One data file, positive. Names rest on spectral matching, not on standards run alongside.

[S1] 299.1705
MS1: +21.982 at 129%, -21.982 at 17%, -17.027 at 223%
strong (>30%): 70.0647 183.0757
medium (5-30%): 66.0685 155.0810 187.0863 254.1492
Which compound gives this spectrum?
The ion is C13H23N4O4+. It comes off at 3.5 min. Energy setting: 35.
Annotated peaks: 70.0647 C4H8N+; 155.0810 C7H11N2O2+ (C6H12N2O2 lost); 183.0757 C8H11N2O3+ (C5H12N2O lost); 187.0863 C11H11N2O+ (C2H12N2O3 lost); 254.1492 C12H20N3O3+ (CH3NO lost)

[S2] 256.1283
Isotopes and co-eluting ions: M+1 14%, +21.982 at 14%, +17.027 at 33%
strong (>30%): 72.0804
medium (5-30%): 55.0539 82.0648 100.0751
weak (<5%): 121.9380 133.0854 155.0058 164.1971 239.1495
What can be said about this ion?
The ion is C11H18N3O4+. Class: Carboxylic acids and derivatives. It comes off at 3.5 min. Energy setting: 35.
Annotated peaks: 55.0539 C4H7+; 72.0804 C4H10N+ (C7H8N2O4 lost); 82.0648 C5H8N+ (C6H10N2O4 lost); 100.0751 C5H10NO+ (C6H8N2O3 lost); 133.0854 C6H13O3+ (C5H5N3O lost)

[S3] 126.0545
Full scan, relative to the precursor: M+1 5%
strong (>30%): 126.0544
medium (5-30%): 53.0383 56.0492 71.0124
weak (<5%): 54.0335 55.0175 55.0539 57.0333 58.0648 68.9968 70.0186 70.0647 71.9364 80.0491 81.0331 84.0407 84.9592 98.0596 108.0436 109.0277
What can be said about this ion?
The ion is C6H8NO2+. It comes off at 3.5 min. Energy setting: 35.
Annotated peaks: 53.0383 C4H5+ (C2H3NO2 lost); 54.0335 C3H4N+ (C3H4O2 lost); 55.0175 C3H3O+ (C3H5NO lost); 55.0539 C4H7+ (C2HNO2 lost); 56.0492 C3H6N+ (C3H2O2 lost); 57.0333 C3H5O+ (C3H3NO lost); 68.9968 C3HO2+ (C3H7N lost); 70.0647 C4H8N+ (C2O2 lost); 71.0124 C3H3O2+ (C3H5N lost); 80.0491 C5H6N+ (CH2O2 lost); 81.0331 C5H5O+ (CH3NO lost); 98.0596 C5H8NO+ (CO lost); 108.0436 C6H6NO+ (H2O lost); 109.0277 C6H5O2+ (NH3 lost); 126.0544 precursor

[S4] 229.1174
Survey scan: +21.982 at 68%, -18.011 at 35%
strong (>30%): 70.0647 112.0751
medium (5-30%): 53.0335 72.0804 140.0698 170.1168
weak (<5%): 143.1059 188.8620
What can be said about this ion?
C10H17N2O4+; most likely C10H16N2O4 as [M+H]+. No structure assigned. Class: Carboxylic acids and derivatives. It comes off at 3.6 min. Energy setting: 35.
Annotated peaks: 70.0647 C4H8N+ (C6H9NO4 lost); 72.0804 C4H10N+ (C6H7NO4 lost); 112.0751 C6H10NO+ (C4H7NO3 lost); 140.0698 C7H10NO2+ (C3H7NO2 lost); 143.1059 C8H15O2+ (C2H2N2O2 lost); 170.1168 C9H16NO2+ (CHNO2 lost)
Ranked candidates for C10H16N2O4 [M+H]+: 0.11 CC(=O)N1CCCC1C(=O)NC(C)C(=O)O (in silico); 0.89 none of these

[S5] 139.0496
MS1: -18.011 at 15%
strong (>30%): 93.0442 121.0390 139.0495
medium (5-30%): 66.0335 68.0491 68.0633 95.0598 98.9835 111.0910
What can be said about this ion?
Putatively Urocanic acid (C6H6N2O2, [M+H]+): O=C(O)C=Cc1cnc[nH]1. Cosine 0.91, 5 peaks. It comes off at 3.6 min. Energy setting: 35.
Annotated peaks: 66.0335 C4H4N+ (C2H3NO2 lost); 68.0491 C4H6N+ (C2HNO2 lost); 93.0442 C5H5N2+ (CH2O2 lost); 95.0598 C5H7N2+ (CO2 lost); 121.0390 C6H5N2O+ (H2O lost); 139.0495 precursor

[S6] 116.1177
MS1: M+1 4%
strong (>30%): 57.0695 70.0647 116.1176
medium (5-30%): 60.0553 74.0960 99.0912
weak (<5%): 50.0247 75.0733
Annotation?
C5H14N3+; most likely C5H13N3 as [M+H]+. No structure assigned. It comes off at 3.5 min. Energy setting: 35.
Annotated peaks: 57.0695 C4H9+ (CH5N3 lost); 70.0647 C4H8N+ (CH6N2 lost); 74.0960 C4H12N+ (CH2N2 lost); 99.0912 C5H11N2+ (NH3 lost); 116.1176 precursor
Ranked candidates for C5H13N3 [M+H]+: 0.22 2-butylguanidine, CCCCN=C(N)N; 0.78 none of these

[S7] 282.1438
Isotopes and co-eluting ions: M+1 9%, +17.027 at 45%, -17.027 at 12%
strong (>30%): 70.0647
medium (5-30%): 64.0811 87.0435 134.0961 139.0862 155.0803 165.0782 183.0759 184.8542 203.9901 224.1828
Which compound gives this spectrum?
Tentative composition C13H20N3O4+. It comes off at 3.5 min. Energy setting: 35.
Annotated peaks: 70.0647 C4H8N+; 87.0435 C4H7O2+ (C9H13N3O2 lost); 134.0961 C9H12N+ (C4H8N2O4 lost); 139.0862 C7H11N2O+ (C6H9NO3 lost); 155.0803 C7H11N2O2+ (C6H9NO2 lost); 183.0759 C8H11N2O3+ (C5H9NO lost)

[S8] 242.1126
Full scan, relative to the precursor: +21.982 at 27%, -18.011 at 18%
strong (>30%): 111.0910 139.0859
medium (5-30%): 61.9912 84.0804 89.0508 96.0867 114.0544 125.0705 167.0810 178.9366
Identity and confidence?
C10H16N3O4+; most likely C10H15N3O4 as [M+H]+. No structure assigned. Class: Carboxylic acids and derivatives. It comes off at 3.6 min. Energy setting: 35.
Annotated peaks: 84.0804 C5H10N+ (C5H6N2O4 lost); 111.0910 C6H11N2+ (C4H5NO4 lost); 114.0544 C5H8NO2+ (C5H8N2O2 lost); 125.0705 C6H9N2O+ (C4H7NO3 lost); 139.0859 C7H11N2O+ (C3H5NO3 lost); 167.0810 C8H11N2O2+ (C2H5NO2 lost)

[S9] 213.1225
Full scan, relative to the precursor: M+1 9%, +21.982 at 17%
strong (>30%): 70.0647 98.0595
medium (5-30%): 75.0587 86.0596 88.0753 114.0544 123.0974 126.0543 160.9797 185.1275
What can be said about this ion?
C10H17N2O3+; most likely C10H16N2O3 as [M+H]+. No structure assigned. Class: Carboxylic acids and derivatives. It comes off at 3.5 min. Energy setting: 35.
Annotated peaks: 70.0647 C4H8N+ (C6H9NO3 lost); 86.0596 C4H8NO+ (C6H9NO2 lost); 88.0753 C4H10NO+ (C6H7NO2 lost); 98.0595 C5H8NO+ (C5H9NO2 lost); 114.0544 C5H8NO2+ (C5H9NO lost); 126.0543 C6H8NO2+ (C4H9NO lost); 185.1275 C9H17N2O2+ (CO lost)
Ranked candidates for C10H16N2O3 [M+H]+: 0.31 2-(morpholine-4-carbonyl)pyrrolidine-1-carbaldehyde, O=CN1CCCC1C(=O)N1CCOCC1; 0.69 none of these

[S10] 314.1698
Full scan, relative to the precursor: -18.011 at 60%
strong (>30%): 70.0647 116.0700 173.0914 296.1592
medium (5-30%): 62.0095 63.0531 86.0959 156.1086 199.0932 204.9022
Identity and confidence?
C14H24N3O5+; most likely C14H23N3O5 as [M+H]+. No structure assigned. Class: Polypeptides. It comes off at 3.6 min. Energy setting: 35.
Annotated peaks: 70.0647 C4H8N+; 86.0959 C5H12N+; 116.0700 C5H10NO2+ (C9H14N2O3 lost); 173.0914 C7H13N2O3+ (C7H11NO2 lost); 199.0932 C8H13N3O3+•; 296.1592 C14H22N3O4+ (H2O lost)
Ranked candidates for C14H23N3O5 [M+H]+: 0.09 CC(C)CC(NC=O)C(=O)NCC(=O)N1CCCC1C(=O)O (in silico); 0.05 CCC(C)C(NC=O)C(=O)NCC(=O)N1CCCC1C(=O)O (in silico); 0.86 none of these

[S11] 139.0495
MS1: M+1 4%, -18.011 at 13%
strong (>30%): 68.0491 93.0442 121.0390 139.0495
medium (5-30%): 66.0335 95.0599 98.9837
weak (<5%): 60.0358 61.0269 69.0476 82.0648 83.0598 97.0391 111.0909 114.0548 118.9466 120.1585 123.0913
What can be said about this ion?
Neutral formula C6H6N2O2 ([M+H]+); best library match Urocanic acid, SMILES O=C(O)C=Cc1cnc[nH]1. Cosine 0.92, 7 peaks. It comes off at 3.4 min. Energy setting: 35.
Annotated peaks: 66.0335 C4H4N+ (C2H3NO2 lost); 68.0491 C4H6N+ (C2HNO2 lost); 93.0442 C5H5N2+ (CH2O2 lost); 95.0599 C5H7N2+ (CO2 lost); 97.0391 C4H5N2O+ (C2H2O lost); 121.0390 C6H5N2O+ (H2O lost); 139.0495 precursor

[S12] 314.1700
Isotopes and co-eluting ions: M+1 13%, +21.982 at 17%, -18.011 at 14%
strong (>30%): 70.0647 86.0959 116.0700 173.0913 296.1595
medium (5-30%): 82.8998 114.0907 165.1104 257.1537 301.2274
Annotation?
C14H24N3O5+; most likely C14H23N3O5 as [M+H]+. No structure assigned. Class: Polypeptides. It comes off at 3.5 min. Energy setting: 35.
Annotated peaks: 70.0647 C4H8N+; 86.0959 C5H12N+; 114.0907 C6H12NO+; 116.0700 C5H10NO2+ (C9H14N2O3 lost); 165.1104 C7H17O4+ (C7H7N3O lost); 173.0913 C7H13N2O3+ (C7H11NO2 lost); 296.1595 C14H22N3O4+ (H2O lost)
Ranked candidates for C14H23N3O5 [M+H]+: 0.09 CC(C)CC(NC=O)C(=O)NCC(=O)N1CCCC1C(=O)O (in silico); 0.05 CCC(C)C(NC=O)C(=O)NCC(=O)N1CCCC1C(=O)O (in silico); 0.86 none of these

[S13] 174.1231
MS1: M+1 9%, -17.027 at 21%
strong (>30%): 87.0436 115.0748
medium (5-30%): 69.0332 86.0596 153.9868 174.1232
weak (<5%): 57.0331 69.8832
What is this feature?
C7H16N3O2+; most likely C7H15N3O2 as [M+H]+. No structure assigned. Class: Carboxylic acids and derivatives. It comes off at 3.6 min. Energy setting: 35.
Annotated peaks: 57.0331 C3H5O+ (C4H11N3O lost); 69.0332 C4H5O+ (C3H11N3O lost); 86.0596 C4H8NO+ (C3H8N2O lost); 87.0436 C4H7O2+ (C3H9N3 lost); 115.0748 C6H11O2+ (CH5N3 lost); 174.1232 precursor
Ranked candidates for C7H15N3O2 [M+H]+: 0.17 ethyl 4-(diaminomethylideneamino)butanoate, CCOC(=O)CCCNC(=N)N (in silico); 0.83 none of these

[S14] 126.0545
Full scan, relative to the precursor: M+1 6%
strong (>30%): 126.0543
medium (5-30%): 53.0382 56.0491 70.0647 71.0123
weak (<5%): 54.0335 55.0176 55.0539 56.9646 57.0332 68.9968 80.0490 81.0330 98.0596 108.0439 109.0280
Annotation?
The ion is C6H8NO2+. May be an in-source fragment. It comes off at 3.6 min. Energy setting: 35.
Annotated peaks: 53.0382 C4H5+ (C2H3NO2 lost); 54.0335 C3H4N+ (C3H4O2 lost); 55.0176 C3H3O+ (C3H5NO lost); 55.0539 C4H7+ (C2HNO2 lost); 56.0491 C3H6N+ (C3H2O2 lost); 57.0332 C3H5O+ (C3H3NO lost); 68.9968 C3HO2+ (C3H7N lost); 70.0647 C4H8N+ (C2O2 lost); 71.0123 C3H3O2+ (C3H5N lost); 80.0490 C5H6N+ (CH2O2 lost); 81.0330 C5H5O+ (CH3NO lost); 98.0596 C5H8NO+ (CO lost); 108.0439 C6H6NO+ (H2O lost); 109.0280 C6H5O2+ (NH3 lost); 126.0543 precursor

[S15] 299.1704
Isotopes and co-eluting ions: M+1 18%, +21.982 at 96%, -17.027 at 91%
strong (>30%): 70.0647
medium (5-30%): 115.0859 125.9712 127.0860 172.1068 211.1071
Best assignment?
C13H23N4O4+; most likely C13H22N4O4 as [M+H]+. No structure assigned. It comes off at 3.6 min. Energy setting: 35.
Annotated peaks: 70.0647 C4H8N+; 115.0859 C5H11N2O+ (C8H12N2O3 lost); 127.0860 C6H11N2O+ (C7H12N2O3 lost); 172.1068 C7H14N3O2+ (C6H9NO2 lost); 211.1071 C10H15N2O3+ (C3H8N2O lost)

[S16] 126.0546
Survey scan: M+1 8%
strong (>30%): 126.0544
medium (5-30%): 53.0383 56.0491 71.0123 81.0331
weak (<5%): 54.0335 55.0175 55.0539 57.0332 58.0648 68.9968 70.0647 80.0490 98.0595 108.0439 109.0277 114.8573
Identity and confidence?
The ion is C6H8NO2+. It comes off at 3.5 min. Energy setting: 35.
Annotated peaks: 53.0383 C4H5+ (C2H3NO2 lost); 54.0335 C3H4N+ (C3H4O2 lost); 55.0175 C3H3O+ (C3H5NO lost); 55.0539 C4H7+ (C2HNO2 lost); 56.0491 C3H6N+ (C3H2O2 lost); 57.0332 C3H5O+ (C3H3NO lost); 68.9968 C3HO2+ (C3H7N lost); 70.0647 C4H8N+ (C2O2 lost); 71.0123 C3H3O2+ (C3H5N lost); 80.0490 C5H6N+ (CH2O2 lost); 81.0331 C5H5O+ (CH3NO lost); 98.0595 C5H8NO+ (CO lost); 108.0439 C6H6NO+ (H2O lost); 109.0277 C6H5O2+ (NH3 lost); 126.0544 precursor

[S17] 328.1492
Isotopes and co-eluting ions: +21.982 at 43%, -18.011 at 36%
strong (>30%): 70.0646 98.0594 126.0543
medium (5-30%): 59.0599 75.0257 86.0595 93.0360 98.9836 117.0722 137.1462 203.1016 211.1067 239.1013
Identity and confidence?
C14H22N3O6+; most likely C14H21N3O6 as [M+H]+. No structure assigned. It comes off at 3.4 min. Energy setting: 35.
Annotated peaks: 59.0599 C2H7N2+; 70.0646 C4H8N+; 86.0595 C4H8NO+; 98.0594 C5H8NO+; 126.0543 C6H8NO2+; 203.1016 C8H15N2O4+ (C6H7NO2 lost); 211.1067 C10H15N2O3+ (C4H7NO3 lost); 239.1013 C11H15N2O4+ (C3H7NO2 lost)
Ranked candidates for C14H21N3O6 [M+H]+: 0.22 CC(NC(=O)C1CC(O)CN1C(=O)C1CCCN1C=O)C(=O)O (in silico); 0.78 none of these

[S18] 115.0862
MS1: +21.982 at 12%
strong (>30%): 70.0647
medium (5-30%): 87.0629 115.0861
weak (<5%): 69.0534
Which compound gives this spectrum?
The ion is C5H11N2O+. Class: Carboxylic acids and derivatives. May be an in-source fragment. It comes off at 3.5 min. Energy setting: 35.
Annotated peaks: 70.0647 C4H8N+ (CH3NO lost); 115.0861 precursor

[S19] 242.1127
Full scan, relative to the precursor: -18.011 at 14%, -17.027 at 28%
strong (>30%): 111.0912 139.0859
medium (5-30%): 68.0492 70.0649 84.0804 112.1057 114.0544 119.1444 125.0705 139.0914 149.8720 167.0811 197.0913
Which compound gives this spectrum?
C10H16N3O4+; most likely C10H15N3O4 as [M+H]+. No structure assigned. Class: Carboxylic acids and derivatives. It comes off at 3.6 min. Energy setting: 35.
Annotated peaks: 68.0492 C4H6N+ (C6H10N2O4 lost); 70.0649 C4H8N+ (C6H8N2O4 lost); 84.0804 C5H10N+ (C5H6N2O4 lost); 111.0912 C6H11N2+ (C4H5NO4 lost); 114.0544 C5H8NO2+ (C5H8N2O2 lost); 125.0705 C6H9N2O+ (C4H7NO3 lost); 139.0859 C7H11N2O+ (C3H5NO3 lost); 167.0811 C8H11N2O2+ (C2H5NO2 lost); 197.0913 C9H13N2O3+ (CH3NO lost)

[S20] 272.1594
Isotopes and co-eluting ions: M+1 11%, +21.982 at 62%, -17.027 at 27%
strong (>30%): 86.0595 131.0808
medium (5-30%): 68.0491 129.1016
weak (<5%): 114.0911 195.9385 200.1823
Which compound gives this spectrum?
C12H22N3O4+; most likely C12H21N3O4 as [M+H]+. No structure assigned. Class: Carboxylic acids and derivatives. It comes off at 3.4 min. Energy setting: 35.
Annotated peaks: 68.0491 C4H6N+; 86.0595 C4H8NO+ (C8H14N2O3 lost); 129.1016 C6H13N2O+ (C6H9NO3 lost); 131.0808 C5H11N2O2+ (C7H11NO2 lost)

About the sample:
Organism or sample type: Homo sapiens
MS platform: Obitrap ID-X Tribrid
Run details: method: HILIC, positive ESI, metabolomics; time: 790 days post-mortem; material: tibial bone; clinical group: deceased body donor; decomposition stage: Skeletonised
Project: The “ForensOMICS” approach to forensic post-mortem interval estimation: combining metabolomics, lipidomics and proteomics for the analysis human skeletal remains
